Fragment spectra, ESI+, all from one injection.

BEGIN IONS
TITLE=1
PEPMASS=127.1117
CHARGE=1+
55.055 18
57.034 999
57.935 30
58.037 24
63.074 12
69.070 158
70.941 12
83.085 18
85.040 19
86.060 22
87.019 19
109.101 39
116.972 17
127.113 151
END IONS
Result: Ion formula C8H15O+; adduct and structure open. Class: Organooxygen compounds. Estimated probability 1.00. Observed at 2.7 min.
Peak assignments: 57.034 C3H5O+ (loss of C5H10); 69.070 C5H9+ (loss of C3H6O); 127.113 precursor

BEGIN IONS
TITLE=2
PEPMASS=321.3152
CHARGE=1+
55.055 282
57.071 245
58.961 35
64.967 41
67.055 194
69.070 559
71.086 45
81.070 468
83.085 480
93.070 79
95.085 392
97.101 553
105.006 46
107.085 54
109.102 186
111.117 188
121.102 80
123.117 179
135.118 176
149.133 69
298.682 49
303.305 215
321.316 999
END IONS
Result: Ion formula C22H41O+; adduct and structure open. Estimated probability 1.00. Observed at 3.1 min.
Peak assignments: 55.055 C4H7+; 57.071 C4H9+; 67.055 C5H7+; 69.070 C5H9+; 71.086 C5H11+; 81.070 C6H9+; 83.085 C6H11+; 93.070 C7H9+; 95.085 C7H11+; 97.101 C7H13+; 107.085 C8H11+; 109.102 C8H13+; 111.117 C8H15+; 121.102 C9H13+; 123.117 C9H15+; 135.118 C10H15+; 149.133 C11H17+; 303.305 C22H39+ (loss of H2O); 321.316 precursor

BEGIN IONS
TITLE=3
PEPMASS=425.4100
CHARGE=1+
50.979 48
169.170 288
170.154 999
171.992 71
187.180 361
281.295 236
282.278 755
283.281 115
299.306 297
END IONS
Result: Ion C26H53N2O2+, likely [M+H]+ of C26H52N2O2; structure open. Estimated probability 0.99. Observed at 3.0 min.
Peak assignments: 169.170 C10H21N2+; 170.154 C10H20NO+; 187.180 C10H23N2O+; 281.295 C18H37N2+; 282.278 C18H36NO+; 299.306 C18H39N2O+
Structure candidates for C26H52N2O2 [M+H]+, most likely first: CCCCCCCCCCCCCCCC(=O)NCCNC(=O)CCCCCCC (in silico) (20%); something else (80%)

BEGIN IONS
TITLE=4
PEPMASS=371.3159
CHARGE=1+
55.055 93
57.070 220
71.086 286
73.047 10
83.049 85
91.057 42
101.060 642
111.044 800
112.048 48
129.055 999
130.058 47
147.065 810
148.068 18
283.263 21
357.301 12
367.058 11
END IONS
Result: Putatively Di(2-ethylhexyl) adipate (C22H42O4, [M+H]+): O=C(CCCCC(=O)OCC(CC)CCCC)OCC(CC)CCCC. Observed at 2.9 min.
Peak assignments: 55.055 C4H7+; 57.070 C4H9+; 71.086 C5H11+; 83.049 C5H7O+; 101.060 C5H9O2+; 111.044 C6H7O2+; 129.055 C6H9O3+; 147.065 C6H11O4+

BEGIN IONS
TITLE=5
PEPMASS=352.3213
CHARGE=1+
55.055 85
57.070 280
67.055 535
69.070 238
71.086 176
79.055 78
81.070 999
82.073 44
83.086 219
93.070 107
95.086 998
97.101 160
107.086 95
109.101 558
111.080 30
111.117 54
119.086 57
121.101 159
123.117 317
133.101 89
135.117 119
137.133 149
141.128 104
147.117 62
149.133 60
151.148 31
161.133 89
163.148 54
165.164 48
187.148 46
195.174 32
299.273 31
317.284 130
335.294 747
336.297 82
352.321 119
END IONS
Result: Ion C22H42NO2+, likely [M+NH4]+ of C22H38O2; structure open. Class: Fatty Acyls. Estimated probability 0.92. Observed at 2.7 min.
Peak assignments: 55.055 C4H7+; 57.070 C4H9+; 67.055 C5H7+; 69.070 C5H9+; 71.086 C5H11+; 79.055 C6H7+; 81.070 C6H9+; 83.086 C6H11+; 93.070 C7H9+; 95.086 C7H11+; 97.101 C7H13+; 107.086 C8H11+; 109.101 C8H13+; 111.117 C8H15+; 119.086 C9H11+; 121.101 C9H13+; 123.117 C9H15+; 133.101 C10H13+; 135.117 C10H15+; 137.133 C10H17+; 141.128 C9H17O+; 147.117 C11H15+; 149.133 C11H17+; 161.133 C12H17+; 163.148 C12H19+; 165.164 C12H21+; 187.148 C14H19+; 317.284 C22H37O+ (loss of H2O + NH3); 335.294 C22H39O2+ (loss of NH3); 352.321 precursor

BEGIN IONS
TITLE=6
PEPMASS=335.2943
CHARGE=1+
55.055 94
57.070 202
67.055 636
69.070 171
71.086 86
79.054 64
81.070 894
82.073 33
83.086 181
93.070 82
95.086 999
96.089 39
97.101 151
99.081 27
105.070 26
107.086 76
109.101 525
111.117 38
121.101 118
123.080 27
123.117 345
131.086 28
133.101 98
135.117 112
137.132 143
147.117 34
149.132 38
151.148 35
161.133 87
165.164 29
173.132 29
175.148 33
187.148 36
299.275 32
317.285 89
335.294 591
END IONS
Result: Ion formula C22H39O2+; adduct and structure open. Estimated probability 1.00. May be an in-source fragment of scan 5. Observed at 2.7 min.
Peak assignments: 55.055 C4H7+; 57.070 C4H9+; 67.055 C5H7+; 69.070 C5H9+; 71.086 C5H11+; 79.054 C6H7+; 81.070 C6H9+; 83.086 C6H11+; 93.070 C7H9+; 95.086 C7H11+; 97.101 C7H13+; 107.086 C8H11+; 109.101 C8H13+; 121.101 C9H13+; 123.117 C9H15+; 133.101 C10H13+; 135.117 C10H15+; 137.132 C10H17+; 161.133 C12H17+; 317.285 C22H37O+ (loss of H2O); 335.294 precursor

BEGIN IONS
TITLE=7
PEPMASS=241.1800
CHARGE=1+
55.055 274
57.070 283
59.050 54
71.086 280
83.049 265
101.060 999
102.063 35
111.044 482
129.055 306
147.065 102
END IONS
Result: Ion formula C14H25O3+; adduct and structure open. Estimated probability 0.99. Observed at 2.9 min.
Peak assignments: 55.055 C4H7+; 57.070 C4H9+; 59.050 C3H7O+; 71.086 C5H11+; 83.049 C5H7O+; 101.060 C5H9O2+; 111.044 C6H7O2+; 129.055 C6H9O3+

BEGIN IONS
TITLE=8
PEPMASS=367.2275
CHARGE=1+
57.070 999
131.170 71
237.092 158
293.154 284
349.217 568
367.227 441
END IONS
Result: Ion formula C24H31O3+; adduct and structure open. Estimated probability 0.97. Observed at 2.8 min.
Peak assignments: 57.070 C4H9+; 237.092 C16H13O2+; 293.154 C20H21O2+ (loss of C4H10O); 349.217 C24H29O2+ (loss of H2O); 367.227 precursor

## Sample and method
Mass spectrometer: Q Exactive
Method: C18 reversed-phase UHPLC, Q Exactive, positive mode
Run type: blank
Study: SEED - Rat Cecum
